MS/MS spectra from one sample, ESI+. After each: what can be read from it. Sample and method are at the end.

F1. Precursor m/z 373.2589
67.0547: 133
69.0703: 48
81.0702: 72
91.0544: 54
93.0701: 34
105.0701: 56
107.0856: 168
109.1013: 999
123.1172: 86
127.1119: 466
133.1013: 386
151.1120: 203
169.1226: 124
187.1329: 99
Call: Ion formula C20H37O6+; adduct and structure open. Estimated probability 1.00. It comes off at 10.6 min.
Fragment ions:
187.1329 C10H19O3+
169.1226 C10H17O2+
151.1120 C10H15O+
133.1013 C10H13+
127.1119 C8H15O+
123.1172 C9H15+
109.1013 C8H13+
107.0856 C8H11+
105.0701 C8H9+
91.0544 C7H7+
81.0702 C6H9+
69.0703 C5H9+
67.0547 C5H7+
Possible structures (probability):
verbalactone, CCCCCC1CC(O)CC(=O)OC(CCCCC)CC(O)CC(=O)O1 as [M+H]+, p=9%
4-Hydroxy-10-methyl-2-oxecanone, CC1CCCCCC(O)CC(=O)O1 as [2M+H]+, p=4%
4-hydroxy-6-(3-methylbutyl)oxan-2-one, CC(C)CCC1CC(O)CC(=O)O1 as [2M+H]+, p=4%
4-hydroxy-6-pentyloxan-2-one, CCCCCC1CC(O)CC(=O)O1 as [2M+H]+, p=3%
not listed, p=80%

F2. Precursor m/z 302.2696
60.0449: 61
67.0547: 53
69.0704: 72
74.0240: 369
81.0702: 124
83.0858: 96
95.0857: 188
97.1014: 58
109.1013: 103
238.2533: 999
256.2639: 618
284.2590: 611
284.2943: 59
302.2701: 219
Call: Ion C17H36NO3+, likely [M+H]+ of C17H35NO3; structure open. Class: Carboxylic acids and derivatives. Estimated probability 1.00. It comes off at 10.6 min.
Fragment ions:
302.2701 precursor
284.2590 C17H34NO2+
256.2639 C16H34NO+
238.2533 C16H32N+
109.1013 C8H13+
97.1014 C7H13+
95.0857 C7H11+
83.0858 C6H11+
81.0702 C6H9+
74.0240 C2H4NO2+
69.0704 C5H9+
67.0547 C5H7+
60.0449 C2H6NO+
Possible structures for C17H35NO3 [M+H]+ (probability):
CCCCCCCCCCCCCCC(O)C(N)C(=O)O (in silico), p=13%
CC(C)CCCCCCCCCCCC(O)C(N)C(=O)O (in silico), p=5%
not listed, p=82%

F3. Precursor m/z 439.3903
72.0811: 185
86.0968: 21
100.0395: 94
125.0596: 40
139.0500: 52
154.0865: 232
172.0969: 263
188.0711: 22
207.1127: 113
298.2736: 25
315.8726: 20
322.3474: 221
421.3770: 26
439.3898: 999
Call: C26H51N2O3+ fits the precursor and fragments; [M+H]+ of C26H50N2O3. Structure not assigned. It comes off at 10.7 min.
Fragment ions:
439.3898 precursor
322.3474 C22H44N+
298.2736 C18H36NO2+
172.0969 C8H14NO3+
154.0865 C8H12NO2+
139.0500 C6H7N2O2+
125.0596 C7H9O2+
100.0395 C4H6NO2+
86.0968 C5H12N+
72.0811 C4H10N+

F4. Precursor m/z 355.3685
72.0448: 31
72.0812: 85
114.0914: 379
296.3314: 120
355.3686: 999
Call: C22H46N2O, [M+H]+, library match (level 2). SMILES CCCCCCCCCCCCCCCCNCCCCNC(C)=O Chain, branch and double-bond positions are not determined. It comes off at 10.8 min.
Fragment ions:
355.3686 precursor
296.3314 C20H42N+
114.0914 C6H12NO+
72.0812 C4H10N+
72.0448 C3H6NO+

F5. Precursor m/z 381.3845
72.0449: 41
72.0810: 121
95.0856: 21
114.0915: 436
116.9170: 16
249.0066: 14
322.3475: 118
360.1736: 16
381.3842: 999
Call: Ion C24H49N2O+, likely [M+H]+ of C24H48N2O; structure open. Class: Carboximidic acids and derivatives. Estimated probability 0.99. It comes off at 10.8 min.
Fragment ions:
381.3842 precursor
322.3475 C22H44N+
114.0915 C6H12NO+
95.0856 C7H11+
72.0810 C4H10N+
72.0449 C3H6NO+
Possible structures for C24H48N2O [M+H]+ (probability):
CCCCCCCCC=CCCCCCCCCNCCCCNC(C)=O (in silico), p=16%
not listed, p=84%

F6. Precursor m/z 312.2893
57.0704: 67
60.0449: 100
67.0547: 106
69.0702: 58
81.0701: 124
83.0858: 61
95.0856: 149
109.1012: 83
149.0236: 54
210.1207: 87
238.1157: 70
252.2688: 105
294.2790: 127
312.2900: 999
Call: Ion formula C19H38NO2+; adduct and structure open. Estimated probability 0.98. It comes off at 10.8 min.
Fragment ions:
312.2900 precursor
294.2790 C19H36NO+
252.2688 C17H34N+
109.1012 C8H13+
95.0856 C7H11+
83.0858 C6H11+
81.0701 C6H9+
69.0702 C5H9+
67.0547 C5H7+
60.0449 C2H6NO+
57.0704 C4H9+

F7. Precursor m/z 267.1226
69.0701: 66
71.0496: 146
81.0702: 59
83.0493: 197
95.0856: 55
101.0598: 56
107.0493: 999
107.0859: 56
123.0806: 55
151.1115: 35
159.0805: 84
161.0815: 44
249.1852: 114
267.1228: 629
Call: Ion formula C14H19O5+; adduct and structure open. Estimated probability 0.99. It comes off at 10.8 min.
Fragment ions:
267.1228 precursor
161.0815 C7H13O4+
159.0805 C11H11O+
123.0806 C8H11O+
107.0859 C8H11+
107.0493 C7H7O+
101.0598 C5H9O2+
95.0856 C7H11+
83.0493 C5H7O+
81.0702 C6H9+
71.0496 C4H7O+
69.0701 C5H9+

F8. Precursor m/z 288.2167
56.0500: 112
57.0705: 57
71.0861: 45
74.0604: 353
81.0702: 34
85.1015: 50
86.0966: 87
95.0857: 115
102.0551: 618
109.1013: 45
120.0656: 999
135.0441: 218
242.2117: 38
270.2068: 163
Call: Ion formula C15H30NO4+; adduct and structure open. Class: Carboxylic acids and derivatives. Estimated probability 1.00. It comes off at 10.9 min.
Fragment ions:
270.2068 C15H28NO3+
135.0441 C8H7O2+
120.0656 C4H10NO3+
109.1013 C8H13+
102.0551 C4H8NO2+
95.0857 C7H11+
86.0966 C5H12N+
85.1015 C6H13+
74.0604 C3H8NO+
71.0861 C5H11+
57.0705 C4H9+
56.0500 C3H6N+

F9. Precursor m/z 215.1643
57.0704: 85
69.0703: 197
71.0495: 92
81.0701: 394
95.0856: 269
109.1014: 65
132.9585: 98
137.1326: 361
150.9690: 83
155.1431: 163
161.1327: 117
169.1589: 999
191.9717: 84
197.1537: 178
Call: Ion C12H23O3+, likely [M+H]+ of C12H22O3; structure open. Estimated probability 0.97. It comes off at 10.9 min.
Fragment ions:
197.1537 C12H21O2+
169.1589 C11H21O+
161.1327 C12H17+
155.1431 C10H19O+
137.1326 C10H17+
109.1014 C8H13+
95.0856 C7H11+
81.0701 C6H9+
71.0495 C4H7O+
69.0703 C5H9+
57.0704 C4H9+
Possible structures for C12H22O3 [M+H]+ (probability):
5-oxododecanoic Acid, CCCCCCCC(=O)CCCC(=O)O, p=41%
not listed, p=59%

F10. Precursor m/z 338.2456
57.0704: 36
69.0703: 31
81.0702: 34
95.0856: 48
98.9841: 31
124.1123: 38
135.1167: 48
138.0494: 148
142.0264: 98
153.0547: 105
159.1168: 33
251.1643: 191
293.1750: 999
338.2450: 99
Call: No confident match or formula. It comes off at 11.0 min.

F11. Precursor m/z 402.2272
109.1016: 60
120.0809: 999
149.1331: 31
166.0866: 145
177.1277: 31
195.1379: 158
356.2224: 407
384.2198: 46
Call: Ion C23H32NO5+, likely [M+H]+ of C23H31NO5; structure open. Class: Carboxylic acids and derivatives. Estimated probability 0.86. It comes off at 11.0 min.
Fragment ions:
356.2224 C22H30NO3+
195.1379 C12H19O2+
166.0866 C9H12NO2+
120.0809 C8H10N+
109.1016 C8H13+

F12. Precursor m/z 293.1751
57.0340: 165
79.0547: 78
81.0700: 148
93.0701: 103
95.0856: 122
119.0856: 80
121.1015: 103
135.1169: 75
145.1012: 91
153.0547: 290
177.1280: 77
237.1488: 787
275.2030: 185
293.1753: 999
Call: Ion formula C17H25O4+; adduct and structure open. Estimated probability 0.99. It comes off at 11.1 min.
Fragment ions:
293.1753 precursor
237.1488 C14H21O3+
177.1280 C12H17O+
153.0547 C8H9O3+
145.1012 C11H13+
135.1169 C10H15+
121.1015 C9H13+
119.0856 C9H11+
95.0856 C7H11+
93.0701 C7H9+
81.0700 C6H9+
79.0547 C6H7+
57.0340 C3H5O+

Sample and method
Organism: Bacteroides thetaiotaomicron
Mass spectrometer: Q Exactive
Study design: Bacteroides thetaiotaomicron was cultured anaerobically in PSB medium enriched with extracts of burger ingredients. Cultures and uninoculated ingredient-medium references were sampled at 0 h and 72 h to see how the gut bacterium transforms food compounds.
Sample metadata: time: 72 h; method: C18 reverse phase, positive mode, Q Exactive; medium: PSB; strain: VPI-5482; extract: C18 SPE, methanol-water (1:1); treatment: Fries extract
Title: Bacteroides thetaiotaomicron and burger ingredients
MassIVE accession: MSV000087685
